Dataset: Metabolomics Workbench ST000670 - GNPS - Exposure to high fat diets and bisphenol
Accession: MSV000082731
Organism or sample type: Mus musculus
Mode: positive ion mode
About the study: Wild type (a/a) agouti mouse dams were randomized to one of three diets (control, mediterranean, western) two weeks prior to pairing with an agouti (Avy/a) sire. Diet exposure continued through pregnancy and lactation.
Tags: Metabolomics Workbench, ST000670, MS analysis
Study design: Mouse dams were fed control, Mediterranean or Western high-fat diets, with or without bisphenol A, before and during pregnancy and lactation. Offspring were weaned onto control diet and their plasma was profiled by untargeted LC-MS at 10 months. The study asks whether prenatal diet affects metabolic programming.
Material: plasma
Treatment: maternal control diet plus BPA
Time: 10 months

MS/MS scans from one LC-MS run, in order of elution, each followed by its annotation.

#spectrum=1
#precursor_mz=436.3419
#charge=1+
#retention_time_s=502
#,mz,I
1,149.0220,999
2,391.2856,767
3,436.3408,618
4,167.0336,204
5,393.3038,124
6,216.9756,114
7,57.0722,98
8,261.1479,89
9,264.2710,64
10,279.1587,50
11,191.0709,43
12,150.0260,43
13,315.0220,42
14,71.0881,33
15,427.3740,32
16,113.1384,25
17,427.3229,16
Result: C26H46NO4+; most likely C26H42O4 as [M+NH4]+. No structure assigned. Class: Benzene and substituted derivatives.
Peak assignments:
  149.0220 C8H5O3+
  167.0336 C8H7O4+
  191.0709 C11H11O3+
  279.1587 C16H23O4+
  391.2856 C24H39O4+
  436.3408 C26H46NO4+ precursor

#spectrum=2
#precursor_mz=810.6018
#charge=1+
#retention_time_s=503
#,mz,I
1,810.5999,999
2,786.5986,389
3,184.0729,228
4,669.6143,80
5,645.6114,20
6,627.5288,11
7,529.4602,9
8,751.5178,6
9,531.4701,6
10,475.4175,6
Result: [M+H]+ of PC 38:4, C46H84NO8P (rule-based lipid annotation).
Peak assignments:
  184.0729 C5H15NO4P+
  669.6143 C45H81O3+
  810.5999 C46H85NO8P+ precursor

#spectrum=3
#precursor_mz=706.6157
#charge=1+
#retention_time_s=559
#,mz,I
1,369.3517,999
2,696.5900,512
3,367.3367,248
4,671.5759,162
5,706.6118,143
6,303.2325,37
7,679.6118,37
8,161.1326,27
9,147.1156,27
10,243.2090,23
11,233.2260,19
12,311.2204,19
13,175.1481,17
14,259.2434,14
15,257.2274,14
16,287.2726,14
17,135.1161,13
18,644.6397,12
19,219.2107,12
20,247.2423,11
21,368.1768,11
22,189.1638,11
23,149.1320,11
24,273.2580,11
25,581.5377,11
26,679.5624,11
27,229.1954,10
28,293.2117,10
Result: [M+NH4]+ of CE 20:4;O, C47H76O3.
Peak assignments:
  367.3367 C27H43+
  369.3517 C27H45+
  671.5759 C47H75O2+
  706.6118 C47H80NO3+ precursor

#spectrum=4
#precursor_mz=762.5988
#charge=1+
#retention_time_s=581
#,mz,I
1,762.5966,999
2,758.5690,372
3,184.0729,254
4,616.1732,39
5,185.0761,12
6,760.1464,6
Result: [M+H]+ of PC 34:0, C42H84NO8P (rule-based lipid annotation).
Peak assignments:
  184.0729 C5H15NO4P+
  762.5966 C42H85NO8P+ precursor

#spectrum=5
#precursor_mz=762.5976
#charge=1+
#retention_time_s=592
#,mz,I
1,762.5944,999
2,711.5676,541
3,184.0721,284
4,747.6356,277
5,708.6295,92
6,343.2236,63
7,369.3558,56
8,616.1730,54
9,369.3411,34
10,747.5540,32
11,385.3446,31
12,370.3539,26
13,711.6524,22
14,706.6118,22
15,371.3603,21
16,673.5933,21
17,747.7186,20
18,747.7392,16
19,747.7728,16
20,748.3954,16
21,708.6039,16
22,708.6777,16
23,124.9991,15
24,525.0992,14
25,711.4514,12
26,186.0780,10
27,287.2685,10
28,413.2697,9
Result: phosphatidylcholine; PC 34:0; C42H84NO8P; [M+H]+.
Peak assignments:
  184.0721 C5H15NO4P+
  343.2236 C15H36O6P+
  385.3446 C27H45O+
  706.6118 C40H85NO6P+
  762.5944 C42H85NO8P+ precursor

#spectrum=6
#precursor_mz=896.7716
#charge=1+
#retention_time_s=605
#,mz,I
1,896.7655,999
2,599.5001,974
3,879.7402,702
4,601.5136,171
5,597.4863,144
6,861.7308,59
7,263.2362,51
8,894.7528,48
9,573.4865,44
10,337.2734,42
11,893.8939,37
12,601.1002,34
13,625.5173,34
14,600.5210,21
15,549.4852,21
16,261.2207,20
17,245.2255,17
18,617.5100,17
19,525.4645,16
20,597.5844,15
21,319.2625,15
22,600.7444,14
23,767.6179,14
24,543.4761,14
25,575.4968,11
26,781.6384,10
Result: triacylglycerol; TG 54:6; C57H98O6; [M+NH4]+.
Peak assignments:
  263.2362 C18H31O+
  337.2734 C21H37O3+
  573.4865 C37H65O4+
  597.4863 C39H65O4+
  599.5001 C39H67O4+
  861.7308 C57H97O5+
  879.7402 C57H99O6+
  896.7655 C57H102NO6+ precursor

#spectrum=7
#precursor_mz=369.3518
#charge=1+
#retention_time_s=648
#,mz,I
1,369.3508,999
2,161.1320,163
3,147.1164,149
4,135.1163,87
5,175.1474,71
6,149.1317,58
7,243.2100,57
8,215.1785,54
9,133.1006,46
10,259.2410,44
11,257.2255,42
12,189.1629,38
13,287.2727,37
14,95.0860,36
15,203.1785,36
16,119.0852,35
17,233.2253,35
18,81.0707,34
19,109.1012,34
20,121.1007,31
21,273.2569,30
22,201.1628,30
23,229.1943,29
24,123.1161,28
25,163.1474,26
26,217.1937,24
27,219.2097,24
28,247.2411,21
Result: The ion is C27H45+.
Peak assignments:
  81.0707 C6H9+
  95.0860 C7H11+
  109.1012 C8H13+
  119.0852 C9H11+
  121.1007 C9H13+
  123.1161 C9H15+
  133.1006 C10H13+
  135.1163 C10H15+
  147.1164 C11H15+
  149.1317 C11H17+
  161.1320 C12H17+
  163.1474 C12H19+
  175.1474 C13H19+
  189.1629 C14H21+
  201.1628 C15H21+
  203.1785 C15H23+
  215.1785 C16H23+
  217.1937 C16H25+
  219.2097 C16H27+
  229.1943 C17H25+
  233.2253 C17H29+
  243.2100 C18H27+
  247.2411 C18H31+
  257.2255 C19H29+
  259.2410 C19H31+
  273.2569 C20H33+
  287.2727 C21H35+
  369.3508 C27H45+ precursor

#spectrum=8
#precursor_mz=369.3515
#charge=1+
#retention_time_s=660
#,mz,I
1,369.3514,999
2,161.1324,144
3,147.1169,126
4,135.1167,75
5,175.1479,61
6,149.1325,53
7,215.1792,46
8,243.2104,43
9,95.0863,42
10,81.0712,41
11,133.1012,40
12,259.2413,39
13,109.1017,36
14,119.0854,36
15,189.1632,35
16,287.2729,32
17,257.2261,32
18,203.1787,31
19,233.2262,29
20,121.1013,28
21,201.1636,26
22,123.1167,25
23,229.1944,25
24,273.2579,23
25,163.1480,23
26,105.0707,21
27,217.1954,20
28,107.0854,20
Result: The ion is C27H45+. Class: Steroids and steroid derivatives.
Peak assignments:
  95.0863 C7H11+
  105.0707 C8H9+
  107.0854 C8H11+
  109.1017 C8H13+
  119.0854 C9H11+
  121.1013 C9H13+
  123.1167 C9H15+
  133.1012 C10H13+
  135.1167 C10H15+
  147.1169 C11H15+
  149.1325 C11H17+
  161.1324 C12H17+
  163.1480 C12H19+
  175.1479 C13H19+
  189.1632 C14H21+
  201.1636 C15H21+
  203.1787 C15H23+
  215.1792 C16H23+
  217.1954 C16H25+
  229.1944 C17H25+
  233.2262 C17H29+
  243.2104 C18H27+
  257.2261 C19H29+
  259.2413 C19H31+
  273.2579 C20H33+
  287.2729 C21H35+
  369.3514 C27H45+ precursor
